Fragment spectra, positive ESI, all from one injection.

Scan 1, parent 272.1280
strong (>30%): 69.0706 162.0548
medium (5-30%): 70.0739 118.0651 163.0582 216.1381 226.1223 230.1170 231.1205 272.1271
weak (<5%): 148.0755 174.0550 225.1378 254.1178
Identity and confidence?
Composition C16H18NO3+; not identified further. Likely class: Indoles and derivatives. Retention time: 11.4 min.
Peak assignments: 69.0706 = C5H9+ | 118.0651 = C8H8N+ | 162.0548 = C9H8NO2+ | 216.1381 = C14H18NO+ loss of C2O2 | 226.1223 = C15H16NO+ loss of CH2O2 | 230.1170 = C14H16NO2+ loss of C2H2O | 254.1178 = C16H16NO2+ loss of H2O | 272.1271 = C16H18NO3+ precursor

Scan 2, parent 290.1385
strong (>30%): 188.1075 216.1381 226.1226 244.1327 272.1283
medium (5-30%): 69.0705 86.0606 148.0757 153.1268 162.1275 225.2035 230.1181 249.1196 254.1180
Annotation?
Ion C16H20NO4+, likely [M+H]+ of C16H19NO4; structure open. Likely class: Benzene and substituted derivatives. Retention time: 11.4 min.
Peak assignments: 69.0705 = C5H9+ | 86.0606 = C4H8NO+ | 148.0757 = C9H10NO+ | 153.1268 = C10H17O+ | 162.1275 = C11H16N+ | 188.1075 = C12H14NO+ | 216.1381 = C14H18NO+ loss of C2H2O3 | 226.1226 = C15H16NO+ loss of CH2O2 + H2O | 230.1181 = C14H16NO2+ loss of C2H4O2 | 244.1327 = C15H18NO2+ loss of CH2O2 | 254.1180 = C16H16NO2+ loss of 2 H2O | 272.1283 = C16H18NO3+ loss of H2O

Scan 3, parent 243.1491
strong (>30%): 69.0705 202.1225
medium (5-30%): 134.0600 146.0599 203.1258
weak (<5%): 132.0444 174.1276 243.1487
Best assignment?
Composition C15H19N2O+; not identified further. Retention time: 11.4 min.
Peak assignments: 69.0705 = C5H9+ | 132.0444 = C8H6NO+ | 134.0600 = C8H8NO+ | 146.0599 = C9H8NO+ loss of C6H11N | 174.1276 = C12H16N+ loss of C3H3NO | 202.1225 = C13H16NO+ loss of C2H3N | 243.1487 = C15H19N2O+ precursor

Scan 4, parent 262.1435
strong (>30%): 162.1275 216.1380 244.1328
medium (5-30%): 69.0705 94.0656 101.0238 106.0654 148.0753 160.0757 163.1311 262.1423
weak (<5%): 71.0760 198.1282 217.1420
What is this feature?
Ion C15H20NO3+, likely [M+H]+ of C15H19NO3; structure open. Retention time: 11.4 min.
Possible structures for C15H19NO3 [M+H]+ (probability): 4-(4-cyclopentylanilino)-4-oxobutanoic acid, O=C(O)CCC(=O)Nc1ccc(C2CCCC2)cc1 0.30 | not listed 0.70
Peak assignments: 69.0705 = C5H9+ | 94.0656 = C6H8N+ | 101.0238 = C4H5O3+ | 106.0654 = C7H8N+ | 148.0753 = C9H10NO+ | 160.0757 = C10H10NO+ | 162.1275 = C11H16N+ | 216.1380 = C14H18NO+ loss of CH2O2 | 244.1328 = C15H18NO2+ loss of H2O | 262.1423 = C15H20NO3+ precursor

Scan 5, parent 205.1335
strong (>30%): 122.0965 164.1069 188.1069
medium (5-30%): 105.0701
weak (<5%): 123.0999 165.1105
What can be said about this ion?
Composition C12H17N2O+; not identified further. Retention time: 11.5 min.
Peak assignments: 105.0701 = C8H9+ | 122.0965 = C8H12N+ loss of C4H5NO | 164.1069 = C10H14NO+ loss of C2H3N | 188.1069 = C12H14NO+ loss of NH3

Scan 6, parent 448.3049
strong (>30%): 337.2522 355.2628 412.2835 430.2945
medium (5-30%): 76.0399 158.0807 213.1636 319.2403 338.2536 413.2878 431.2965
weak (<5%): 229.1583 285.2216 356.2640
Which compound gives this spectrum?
Composition C26H42NO5+; not identified further. Likely class: Steroids and steroid derivatives. Retention time: 11.6 min.
Peak assignments: 76.0399 = C2H6NO2+ | 158.0807 = C7H12NO3+ | 213.1636 = C16H21+ | 319.2403 = C24H31+ | 337.2522 = C24H33O+ | 355.2628 = C24H35O2+ loss of C2H7NO3 | 412.2835 = C26H38NO3+ loss of 2 H2O | 430.2945 = C26H40NO4+ loss of H2O

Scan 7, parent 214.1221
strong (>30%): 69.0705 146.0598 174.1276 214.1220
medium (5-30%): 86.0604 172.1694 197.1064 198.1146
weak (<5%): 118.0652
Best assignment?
Composition C14H16NO+; not identified further. Retention time: 11.7 min.
Possible structures for C14H15NO [M+H]+ (probability): 1-(3-methylbut-2-enyl)indole-3-carbaldehyde, CC(C)=CCn1cc(C=O)c2ccccc21 0.30 | 6-(3-methylbut-2-enyl)-1H-indole-3-carbaldehyde, CC(C)=CCc1ccc2c(C=O)c[nH]c2c1 0.06 | 1-(2-methylbut-3-en-2-yl)indole-3-carbaldehyde, C=CC(C)(C)n1cc(C=O)c2ccccc21 0.05 | N-(2-ethynylphenyl)cyclopentanecarboxamide, C#Cc1ccccc1NC(=O)C1CCCC1 0.03 | not listed 0.56
Peak assignments: 69.0705 = C5H9+ | 86.0604 = C4H8NO+ | 118.0652 = C8H8N+ loss of C6H8O | 146.0598 = C9H8NO+ loss of C5H8 | 214.1220 = C14H16NO+ precursor

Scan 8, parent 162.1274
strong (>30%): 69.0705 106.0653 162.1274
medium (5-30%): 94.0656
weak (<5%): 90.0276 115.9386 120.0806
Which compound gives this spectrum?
Composition C11H16N+; not identified further. Retention time: 11.7 min.
Peak assignments: 69.0705 = C5H9+ loss of C6H7N | 94.0656 = C6H8N+ loss of C5H8 | 106.0653 = C7H8N+ loss of C4H8 | 162.1274 = C11H16N+ precursor

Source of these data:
Organisms in the study include: Maribacter ulvicola strain DSM 15366, Algoriphagus sp. PR1, Zobellia uliginosa, Labrenzia sp. 011
Medium: marine broth
Extract: SPE with methanol steps (20, 50, 100%)
Dataset: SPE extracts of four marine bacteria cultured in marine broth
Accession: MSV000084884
